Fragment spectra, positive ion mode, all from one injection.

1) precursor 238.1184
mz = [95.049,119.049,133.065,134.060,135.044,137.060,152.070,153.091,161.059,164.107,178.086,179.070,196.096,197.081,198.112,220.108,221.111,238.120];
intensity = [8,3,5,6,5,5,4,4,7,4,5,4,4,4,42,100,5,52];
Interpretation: No confident match or formula. RT 2.5 min.

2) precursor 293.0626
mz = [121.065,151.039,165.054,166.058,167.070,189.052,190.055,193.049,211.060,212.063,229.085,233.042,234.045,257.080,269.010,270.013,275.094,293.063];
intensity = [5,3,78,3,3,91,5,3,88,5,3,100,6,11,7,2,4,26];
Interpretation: Likely formula C12H14O7 ([M+Na]+, ion C12H14NaO7+). Estimated probability 0.99. RT 2.8 min.
Assigned peaks: 293.063 = precursor; 233.042 = C10H10NaO5+; 211.060 = C10H11O5+; 189.052 = C9H10NaO3+; 165.054 = C9H9O3+; 121.065 = C8H9O+

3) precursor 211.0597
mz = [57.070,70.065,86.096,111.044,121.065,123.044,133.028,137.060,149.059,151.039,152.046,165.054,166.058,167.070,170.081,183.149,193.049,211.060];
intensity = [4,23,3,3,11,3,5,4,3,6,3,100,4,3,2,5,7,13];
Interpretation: Level 4: C10H11O5+. May be an in-source fragment of scan 2. RT 2.8 min.
Assigned peaks: 211.060 = precursor; 193.049 = C10H9O4+; 165.054 = C9H9O3+; 151.039 = C8H7O3+; 133.028 = C8H5O2+; 121.065 = C8H9O+

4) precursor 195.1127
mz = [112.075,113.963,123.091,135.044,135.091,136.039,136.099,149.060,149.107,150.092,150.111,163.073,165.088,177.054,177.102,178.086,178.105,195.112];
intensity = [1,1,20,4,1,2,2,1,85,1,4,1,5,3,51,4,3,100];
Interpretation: The ion is C10H15N2O2+. Estimated probability 0.99. RT 2.6 min.
Ranked candidates for C10H14N2O2 [M+H]+: 3-ethyl-4-(1H-imidazol-5-ylmethyl)oxolan-2-one, CCC1C(=O)OCC1Cc1cnc[nH]1 11%; Laccarin, CC(O)=C1C(O)=NC2C1=NCCC2C 7%; 3-(4,5,6,7-tetrahydro-1H-benzimidazol-2-yl)propanoic acid, O=C(O)CCc1nc2c([nH]1)CCCC2 4%; not listed 78%
Assigned peaks: 195.112 = precursor; 178.086 = C10H12NO2+; 177.102 = C10H13N2O+; 149.107 = C9H13N2+; 135.044 = C8H7O2+; 123.091 = C7H11N2+

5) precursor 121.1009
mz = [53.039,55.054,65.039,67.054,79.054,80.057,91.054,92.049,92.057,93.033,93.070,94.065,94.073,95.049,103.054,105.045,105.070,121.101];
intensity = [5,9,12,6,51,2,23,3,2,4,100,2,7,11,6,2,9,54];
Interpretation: The ion is C9H13+. Estimated probability 1.00. RT 2.7 min.
Assigned peaks: 121.101 = precursor; 105.070 = C8H9+; 93.070 = C7H9+; 91.054 = C7H7+; 79.054 = C6H7+; 67.054 = C5H7+; 65.039 = C5H5+; 55.054 = C4H7+; 53.039 = C4H5+

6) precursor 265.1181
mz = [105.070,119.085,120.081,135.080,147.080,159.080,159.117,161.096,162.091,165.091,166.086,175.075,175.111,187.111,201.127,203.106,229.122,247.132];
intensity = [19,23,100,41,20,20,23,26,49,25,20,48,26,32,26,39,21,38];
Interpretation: Likely formula C13H16N2O4 ([M+H]+, ion C13H17N2O4+). Likely class: Carboxylic acids and derivatives. Estimated probability 0.95. RT 2.6 min.
Ranked candidates for C13H16N2O4 [M+H]+: 2-[[(2S)-2-acetamido-3-phenylpropanoyl]amino]acetic acid, CC(=O)NC(Cc1ccccc1)C(=O)NCC(=O)O 19%; 2-[(2-acetamidoacetyl)amino]-3-phenylpropanoic acid, CC(=O)NCC(=O)NC(Cc1ccccc1)C(=O)O 6%; not listed 75%
Assigned peaks: 175.111 = C12H15O+; 175.075 = C11H11O2+; 166.086 = C9H12NO2+; 165.091 = C10H13O2+; 162.091 = C10H12NO+; 161.096 = C11H13O+; 159.117 = C12H15+; 159.080 = C11H11O+; 147.080 = C10H11O+; 135.080 = C9H11O+; 120.081 = C8H10N+; 119.085 = C9H11+; 105.070 = C8H9+

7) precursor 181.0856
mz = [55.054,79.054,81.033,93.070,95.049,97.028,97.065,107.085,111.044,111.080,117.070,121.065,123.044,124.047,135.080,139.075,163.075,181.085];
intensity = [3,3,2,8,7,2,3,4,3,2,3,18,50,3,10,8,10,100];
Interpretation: The ion is C10H13O3+. Estimated probability 1.00. RT 2.6 min.
Assigned peaks: 181.085 = precursor; 163.075 = C10H11O2+; 139.075 = C8H11O2+; 135.080 = C9H11O+; 123.044 = C7H7O2+; 121.065 = C8H9O+; 117.070 = C9H9+; 111.080 = C7H11O+; 111.044 = C6H7O2+; 107.085 = C8H11+; 97.065 = C6H9O+; 97.028 = C5H5O2+; 95.049 = C6H7O+; 93.070 = C7H9+; 81.033 = C5H5O+; 79.054 = C6H7+; 55.054 = C4H7+

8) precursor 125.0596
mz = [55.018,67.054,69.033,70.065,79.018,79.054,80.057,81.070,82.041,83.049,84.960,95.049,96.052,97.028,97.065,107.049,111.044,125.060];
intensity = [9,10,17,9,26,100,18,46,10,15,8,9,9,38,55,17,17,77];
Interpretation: The ion is C7H9O2+. Estimated probability 1.00. RT 2.5 min.
Assigned peaks: 125.060 = precursor; 111.044 = C6H7O2+; 107.049 = C7H7O+; 97.065 = C6H9O+; 97.028 = C5H5O2+; 95.049 = C6H7O+; 83.049 = C5H7O+; 81.070 = C6H9+; 79.054 = C6H7+; 79.018 = C5H3O+; 69.033 = C4H5O+; 67.054 = C5H7+; 55.018 = C3H3O+

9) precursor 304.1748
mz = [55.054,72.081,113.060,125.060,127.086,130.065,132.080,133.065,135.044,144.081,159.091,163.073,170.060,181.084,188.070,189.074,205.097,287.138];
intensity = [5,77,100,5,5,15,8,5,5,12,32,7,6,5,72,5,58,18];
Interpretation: The ion is C14H26NO6+. Estimated probability 0.91. RT 2.5 min.
Assigned peaks: 188.070 = C11H10NO2+; 135.044 = C8H7O2+; 133.065 = C9H9O+; 125.060 = C7H9O2+; 113.060 = C6H9O2+; 55.054 = C4H7+

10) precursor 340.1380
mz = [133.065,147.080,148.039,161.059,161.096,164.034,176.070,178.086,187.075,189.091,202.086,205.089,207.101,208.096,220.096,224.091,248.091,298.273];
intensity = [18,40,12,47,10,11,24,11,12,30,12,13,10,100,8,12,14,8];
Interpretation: Likely formula C16H21NO7 ([M+H]+, ion C16H22NO7+). Estimated probability 0.98. RT 2.6 min.
Assigned peaks: 248.091 = C13H14NO4+; 224.091 = C11H14NO4+; 220.096 = C12H14NO3+; 208.096 = C11H14NO3+; 207.101 = C12H15O3+; 205.089 = C15H11N+•; 202.086 = C12H12NO2+; 189.091 = C12H13O2+; 187.075 = C12H11O2+; 178.086 = C10H12NO2+; 176.070 = C10H10NO2+; 164.034 = C8H6NO3+; 161.096 = C11H13O+; 161.059 = C10H9O2+; 148.039 = C8H6NO2+; 147.080 = C10H11O+; 133.065 = C9H9O+

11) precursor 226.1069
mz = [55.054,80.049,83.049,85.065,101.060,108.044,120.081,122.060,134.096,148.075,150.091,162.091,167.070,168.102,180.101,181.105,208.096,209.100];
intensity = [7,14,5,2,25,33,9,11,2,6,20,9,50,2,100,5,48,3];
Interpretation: Likely formula C11H15NO4 ([M+H]+, ion C11H16NO4+). Estimated probability 0.99. RT 2.8 min.
Ranked candidates for C11H15NO4 [M+H]+: 5-[2-formyl-5-(hydroxymethyl)pyrrol-1-yl]pentanoic acid, O=Cc1ccc(CO)n1CCCCC(=O)O (in silico) 11%; not listed 89%
Assigned peaks: 208.096 = C11H14NO3+; 180.101 = C10H14NO2+; 167.070 = C9H11O3+; 162.091 = C10H12NO+; 150.091 = C9H12NO+; 148.075 = C9H10NO+; 122.060 = C7H8NO+; 120.081 = C8H10N+; 108.044 = C6H6NO+; 101.060 = C5H9O2+; 83.049 = C5H7O+; 80.049 = C5H6N+; 55.054 = C4H7+

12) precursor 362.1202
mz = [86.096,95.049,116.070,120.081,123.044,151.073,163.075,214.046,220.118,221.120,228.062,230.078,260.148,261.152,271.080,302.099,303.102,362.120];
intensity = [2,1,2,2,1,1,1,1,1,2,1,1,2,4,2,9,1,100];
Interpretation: Likely formula C16H21NO7 ([M+Na]+, ion C16H21NNaO7+). This ion alone may not settle the call. Estimated probability 0.91. RT 2.6 min.
Assigned peaks: 362.120 = precursor; 302.099 = C14H17NNaO5+; 271.080 = C12H15O7+; 230.078 = C11H13NNaO3+; 228.062 = C11H11NNaO3+; 220.118 = C9H18NO5+; 214.046 = C10H9NNaO3+; 163.075 = C10H11O2+; 151.073 = C7H12NaO2+; 123.044 = C7H7O2+; 120.081 = C8H10N+; 116.070 = C5H10NO2+; 95.049 = C6H7O+; 86.096 = C5H12N+

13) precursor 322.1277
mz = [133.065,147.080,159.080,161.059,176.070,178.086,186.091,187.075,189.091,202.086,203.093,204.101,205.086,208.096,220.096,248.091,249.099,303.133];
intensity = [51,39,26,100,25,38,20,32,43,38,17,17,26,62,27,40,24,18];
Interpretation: The ion is C16H20NO6+. Estimated probability 0.99. RT 2.6 min.
Assigned peaks: 249.099 = C13H15NO4+•; 248.091 = C13H14NO4+; 220.096 = C12H14NO3+; 208.096 = C11H14NO3+; 205.086 = C12H13O3+; 204.101 = C12H14NO2+; 203.093 = C12H13NO2+•; 202.086 = C12H12NO2+; 189.091 = C12H13O2+; 187.075 = C12H11O2+; 186.091 = C12H12NO+; 178.086 = C10H12NO2+; 176.070 = C10H10NO2+; 161.059 = C10H9O2+; 159.080 = C11H11O+; 147.080 = C10H11O+; 133.065 = C9H9O+

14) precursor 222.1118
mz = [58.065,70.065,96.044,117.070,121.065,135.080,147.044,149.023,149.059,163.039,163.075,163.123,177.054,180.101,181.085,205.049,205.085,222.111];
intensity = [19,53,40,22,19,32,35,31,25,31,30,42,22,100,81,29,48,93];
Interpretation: The ion is C12H16NO3+. Estimated probability 0.96. RT 2.8 min.
Assigned peaks: 222.111 = precursor; 205.085 = C12H13O3+; 181.085 = C10H13O3+; 180.101 = C10H14NO2+; 177.054 = C10H9O3+; 163.075 = C10H11O2+; 163.039 = C9H7O3+; 149.059 = C9H9O2+; 149.023 = C8H5O3+; 147.044 = C9H7O2+; 135.080 = C9H11O+; 121.065 = C8H9O+; 117.070 = C9H9+; 96.044 = C5H6NO+; 70.065 = C4H8N+; 58.065 = C3H8N+

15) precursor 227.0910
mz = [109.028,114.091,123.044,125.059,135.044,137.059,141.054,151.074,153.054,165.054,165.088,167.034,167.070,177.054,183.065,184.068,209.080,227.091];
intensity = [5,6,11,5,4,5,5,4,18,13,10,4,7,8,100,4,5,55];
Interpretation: Likely formula C11H14O5 ([M+H]+, ion C11H15O5+). Estimated probability 0.92. RT 2.6 min.
Ranked candidates for C11H14O5 [M+H]+: pyrenocine B, COc1cc(=O)oc(C)c1C(=O)CC(C)O 11%; Sarracenin, COC(=O)C1=COC2OC3CC1C2C(C)O3 7%; Isochlamydosporol, COc1cc(=O)oc2c1C(O)OC(C)C2C 4%; pyrenocine S, COc1cc(=O)oc2c1COC(C)C2(C)O 3%; not listed 75%
Assigned peaks: 227.091 = precursor; 209.080 = C11H13O4+; 183.065 = C9H11O4+; 177.054 = C10H9O3+; 167.070 = C9H11O3+; 167.034 = C8H7O4+; 165.054 = C9H9O3+; 153.054 = C8H9O3+; 151.074 = C9H11O2+; 141.054 = C7H9O3+; 137.059 = C8H9O2+; 135.044 = C8H7O2+; 125.059 = C7H9O2+; 123.044 = C7H7O2+; 109.028 = C6H5O2+

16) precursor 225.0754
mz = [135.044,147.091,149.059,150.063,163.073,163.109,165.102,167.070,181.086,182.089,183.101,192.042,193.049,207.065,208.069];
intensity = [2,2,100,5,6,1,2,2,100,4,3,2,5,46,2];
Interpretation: Likely formula C11H12O5 ([M+H]+, ion C11H13O5+). Estimated probability 0.99. RT 2.6 min.
Assigned peaks: 207.065 = C11H11O4+; 193.049 = C10H9O4+; 181.086 = C10H13O3+; 149.059 = C9H9O2+

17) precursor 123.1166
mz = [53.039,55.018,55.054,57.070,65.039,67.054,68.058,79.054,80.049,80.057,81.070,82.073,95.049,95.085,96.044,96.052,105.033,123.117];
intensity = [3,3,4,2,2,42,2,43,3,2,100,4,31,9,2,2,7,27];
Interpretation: The ion is C9H15+. Estimated probability 0.98. RT 2.7 min.
Assigned peaks: 123.117 = precursor; 95.085 = C7H11+; 81.070 = C6H9+; 79.054 = C6H7+; 67.054 = C5H7+

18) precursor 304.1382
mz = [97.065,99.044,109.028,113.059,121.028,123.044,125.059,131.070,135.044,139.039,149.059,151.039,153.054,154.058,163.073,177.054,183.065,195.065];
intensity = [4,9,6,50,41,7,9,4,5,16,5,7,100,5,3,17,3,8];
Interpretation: The ion is C13H22NO7+. Estimated probability 1.00. RT 2.8 min.
Assigned peaks: 195.065 = C10H11O4+; 177.054 = C10H9O3+; 153.054 = C8H9O3+; 151.039 = C8H7O3+; 149.059 = C9H9O2+; 139.039 = C7H7O3+; 135.044 = C8H7O2+; 131.070 = C6H11O3+; 125.059 = C7H9O2+; 123.044 = C7H7O2+; 121.028 = C7H5O2+; 113.059 = C6H9O2+; 109.028 = C6H5O2+; 99.044 = C5H7O2+; 97.065 = C6H9O+

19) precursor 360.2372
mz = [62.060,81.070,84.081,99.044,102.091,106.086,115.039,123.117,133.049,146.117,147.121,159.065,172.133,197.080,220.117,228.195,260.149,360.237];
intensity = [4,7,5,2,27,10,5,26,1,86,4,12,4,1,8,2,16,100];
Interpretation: Likely formula C18H33NO6 ([M+H]+, ion C18H34NO6+). Estimated probability 0.98. RT 2.7 min.
Ranked candidates for C18H33NO6 [M+H]+: COC(=O)CCC(=O)OC1CC(C)(C)N(OCC(C)(C)O)C(C)(C)C1 4%; CC(C)(O)CON1C(C)(C)CC(OC(=O)CCCC(=O)O)CC1(C)C 3%; CC1(C)CC(O)CC(C)(C)N1CCOCCOC(=O)CCCC(=O)O (in silico) 3%; not listed 90%
Assigned peaks: 360.237 = precursor; 260.149 = C12H22NO5+; 220.117 = C9H18NO5+; 172.133 = C9H18NO2+; 159.065 = C7H11O4+; 146.117 = C7H16NO2+; 123.117 = C9H15+; 115.039 = C5H7O3+; 106.086 = C4H12NO2+; 102.091 = C5H12NO+; 84.081 = C5H10N+; 81.070 = C6H9+; 62.060 = C2H8NO+

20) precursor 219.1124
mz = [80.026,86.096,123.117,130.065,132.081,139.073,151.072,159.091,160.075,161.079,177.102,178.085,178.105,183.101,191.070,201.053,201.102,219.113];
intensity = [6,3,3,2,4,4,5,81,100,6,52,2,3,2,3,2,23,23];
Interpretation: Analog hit: C5:0 Serotonin | CCCCC(=O)NCCc1c[nH]c2ccc(O)cc12 | [M+H]+ | delta -42.0470 | -C3H6. Likely C12H14N2O2, observed as [M+H]+. The link is tentative. RT 2.6 min.
Assigned peaks: 219.113 = precursor; 201.102 = C12H13N2O+; 177.102 = C10H13N2O+; 160.075 = C10H10NO+; 159.091 = C10H11N2+; 132.081 = C9H10N+

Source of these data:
Acquired on: Q Exactive
Method: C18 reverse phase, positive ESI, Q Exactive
Run type: pooled QC
Title: Chemical and Genetic Fungal Diversity
Tags: LCMS, ALTERNARIA
